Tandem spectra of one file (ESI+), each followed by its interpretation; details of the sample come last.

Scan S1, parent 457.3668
strong (>30%): 439.3571 [C30H47O2+] 249.1813 203.1804 [C15H23+] 191.1806 [C14H23+] 163.1498 [C12H19+]
medium (5-30%): 455.3514 453.3872 440.3579 437.3416 336.7057 334.3366 293.7033 269.1877 258.2102 250.2021 241.1928 235.1684 231.2103 219.2117 [C16H27+] 217.1909 211.2032 197.1892 192.1828 189.1674 184.0755 183.1215 167.1069 [C10H15O2+] 158.0944 147.1209 147.0793 139.0592 135.1174 [C10H15+] 121.0999 119.0866 [C9H11+] 111.1169 [C8H15+] 109.0982
Result: Composition C30H49O3+; not identified further. Likely class: Prenol lipids. RT = 553 s.
Chance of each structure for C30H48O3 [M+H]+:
  Katonic acid, CC1(C(=O)O)CCC2(C)CCC3(C)C(=CCC4C5(C)CCC(O)C(C)(C)C5CCC43C)C2C1: 19%
  Ursolic acid (Malol), CC1CC(C(=O)O)C2CCC3(C)C(=CCC4C5(C)CCC(O)C(C)(C)C5CCC43C)C2C1C: 8%
  Oleanolic acid, CC1(C)CCC2(C(=O)O)CCC3(C)C(=CCC4C5(C)CCC(O)C(C)(C)C5CCC43C)C2C1: 5%
  other: 68%

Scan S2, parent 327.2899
strong (>30%): 281.2481 [C18H33O2+] 263.2372 [C18H31O+] 245.2272 [C18H29+] 111.1166 [C8H15+] 97.1015 [C7H13+] 83.0860 [C6H11+]
medium (5-30%): 327.2901 [precursor] 309.2762 282.2533 264.2394 246.2277 193.1593 181.1597 [C12H21O+] 179.1798 [C13H23+] 179.1436 [C12H19O+] 175.1499 [C13H19+] 171.1379 [C10H19O2+] 165.1286 [C11H17O+] 163.1477 161.1337 [C12H17+] 151.1479 [C11H19+] 151.1125 [C10H15O+] 149.1326 [C11H17+] 147.1165 139.1523 139.1139 135.1173 [C10H15+] 133.1016 [C10H13+] 125.1322 [C9H17+] 123.1181 [C9H15+] 121.1018 [C9H13+] 119.0863 [C9H11+] 109.1015 [C8H13+] 107.0872 95.0858 [C7H11+] 81.0699 [C6H9+]
Result: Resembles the [M+H]+ spectrum of FA 18:2 ethyl ester (m/z 309.2788); the precursor differs by +H2O. Ion formula C20H39O3+. Likely change: water added: a hydrated form, or a less dehydrated ion of the same compound. The formula is firmer than the structure. RT = 573 s

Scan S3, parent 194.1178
strong (>30%): 194.1172 [precursor]
medium (5-30%): 177.0739 152.0714 [C8H10NO2+] 136.0491 135.0448 [C8H7O2+] 89.0330
Result: Composition C11H16NO2+; not identified further. RT = 591 s.
Chance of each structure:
  isoproterenol, CC(C)NCC(O)c1ccc(O)c(O)c1 as [M+H-H2O]+: 30%
  4-methoxy-N-propan-2-ylbenzamide, COc1ccc(C(=O)NC(C)C)cc1 as [M+H]+: 4%
  other: 66%

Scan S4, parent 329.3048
strong (>30%): 311.2963 [C20H39O2+] 265.2535 [C18H33O+]
medium (5-30%): 327.2420 314.0849 312.2940 310.1143 286.3197 283.2627 267.2485 265.2221 263.2400 249.2507 247.2442 [C18H31+] 234.0784 226.0720 222.2259 217.1295 210.0648 209.1937 191.1884 177.1643 [C13H21+] 163.1485 [C12H19+] 156.0727 151.0237 149.1336 [C11H17+] 142.1677 135.1184 [C10H15+] 125.1346 123.1196 121.1002 97.1005 95.0793 93.0720 85.1013 [C6H13+] 83.0851 [C6H11+] 81.0692
Result: Composition C20H41O3+; not identified further. Likely class: Fatty Acyls. RT = 617 s.
Chance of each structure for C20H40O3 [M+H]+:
  Glycol stearate, CCCCCCCCCCCCCCCCCC(=O)OCCO: 20%
  omega-hydroxy-3,7,11,15-tetramethyl-hexadecanoate, CC(CO)CCCC(C)CCCC(C)CCCC(C)CC(=O)O: 9%
  ethyl 12-hydroxyoctadecanoate, CCCCCCC(O)CCCCCCCCCCC(=O)OCC: 8%
  15-hydroxyicosanoic acid, CCCCCC(O)CCCCCCCCCCCCCC(=O)O: 5%
  other: 58%

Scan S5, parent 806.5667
strong (>30%): 184.0742 [C5H15NO4P+]
medium (5-30%): 806.5709 [precursor] 804.5645
weak (<5%): 185.0788 124.9994
Result: Lipid: PC 38:6 (C46H80NO8P, [M+H]+). RT = 618 s

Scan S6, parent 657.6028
strong (>30%): 311.2945 [C20H39O2+]
medium (5-30%): 329.3034 312.2979 265.2540 [C18H33O+] 247.2431 [C18H31+]
weak (<5%): 149.1334 [C11H17+]
Result: Composition C40H81O6+; not identified further. Likely class: Fatty Acyls. RT = 621 s

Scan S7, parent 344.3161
strong (>30%): 327.2905 [C20H39O3+] 299.2611 [C18H35O3+]
medium (5-30%): 329.2907 328.2919 300.2631 282.2564 281.2472 253.2520 235.2418 [C17H31+] 221.2019 193.1640 166.1706 141.1275 [C9H17O+] 107.0912 81.0706 [C6H9+]
weak (<5%): 283.2530 133.1015 [C10H13+] 79.0548 [C6H7+]
Result: Ion C20H42NO3+, likely [M+NH4]+ of C20H38O3; structure open. Likely class: Fatty Acyls. RT = 636 s.
Chance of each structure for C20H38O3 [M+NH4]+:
  ethyl 10-oxooctadecanoate, CCCCCCCCC(=O)CCCCCCCCC(=O)OCC: 15%
  other: 85%

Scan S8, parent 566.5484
strong (>30%): 566.5480 [precursor] 264.2710 [C18H34N+]
medium (5-30%): 564.4164 563.3375 551.5712 550.5504 548.5386 531.2922 422.2696 399.9473 398.6736 396.3604 349.2705 341.2929 335.3168 334.2697 312.3203 300.2796 298.2760 [C18H36NO2+] 293.3116 282.2782 280.2667 269.2265 [C20H29+] 267.2699 [C18H35O+] 258.0428 252.2713 245.2292 163.0694 154.1201 145.0862 [C7H13O3+] 142.9378 137.0605 [C8H9O2+] 121.1015 [C9H13+] 121.0167 116.0678 97.0659 [C6H9O+]
Result: Cer 18:1;O2/18:0, C36H71NO3, [M+H]+; ceramide by its class-specific fragments. RT = 639 s

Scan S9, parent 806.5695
strong (>30%): 806.5725 [precursor] 184.0735 [C5H15NO4P+]
medium (5-30%): 804.5523
weak (<5%): 185.0807 [C9H13O4+] 124.9999 [C2H6O4P+]
Result: phosphatidylcholine; PC 38:6; C46H80NO8P; [M+H]+. Sum composition; the individual chains are not resolved. RT = 653 s

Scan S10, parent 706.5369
strong (>30%): 184.0744 [C5H15NO4P+]
medium (5-30%): 706.5446 [precursor] 704.5035 703.5773 703.5204 185.0809 [C9H13O4+]
Result: [M+H]+ of PC 30:0, C38H76NO8P (rule-based lipid annotation). RT = 678 s

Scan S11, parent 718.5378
strong (>30%): 718.5392 [precursor] 578.5187 [C36H68NO4+] 577.5150 556.5383
medium (5-30%): 716.6460 716.5373 716.4373 715.5533 715.5128 715.4755 579.5074 577.4493 575.5005 557.5413 554.5107 538.5162 536.5138 520.5029 512.7167 490.9082 463.2724 446.3197 348.2654 341.1905 339.2921 [C21H39O3+] 305.2693 [C17H37O4+] 266.2854 [C18H36N+] 263.2430 250.1911 238.2273 233.1765 [C12H25O4+] 184.0719 155.0435 123.1171 [C9H15+] 97.1012 [C7H13+] 88.0745
Result: Composition C39H77NO8P+; not identified further. Likely class: Glycerophospholipids. RT = 728 s

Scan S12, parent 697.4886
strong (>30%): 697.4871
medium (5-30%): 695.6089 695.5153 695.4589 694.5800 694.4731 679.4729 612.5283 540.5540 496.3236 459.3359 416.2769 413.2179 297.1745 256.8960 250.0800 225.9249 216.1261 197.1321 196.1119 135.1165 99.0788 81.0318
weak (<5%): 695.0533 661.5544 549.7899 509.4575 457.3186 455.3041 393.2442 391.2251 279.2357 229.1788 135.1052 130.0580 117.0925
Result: Unknown. RT = 765 s

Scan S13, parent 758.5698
strong (>30%): 758.5700 [precursor] 184.0749 [C5H15NO4P+]
medium (5-30%): 755.6082
weak (<5%): 755.5345 124.9988
Result: Level 3: PC 34:2 | C42H80NO8P | [M+H]+. Only the total of carbons and double bonds is known. RT = 767 s

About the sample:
Source: Mus musculus
Mass spectrometer: maXis
Preparation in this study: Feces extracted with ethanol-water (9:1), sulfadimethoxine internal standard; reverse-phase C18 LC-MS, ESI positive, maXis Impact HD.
Health: FVB none
Time: 5 months
Extract: ethanol-water (9:1)
Method: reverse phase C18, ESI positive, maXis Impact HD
Material: feces
Antibiotics: none
Treatment: normal chow diet
Strain: FVB
Data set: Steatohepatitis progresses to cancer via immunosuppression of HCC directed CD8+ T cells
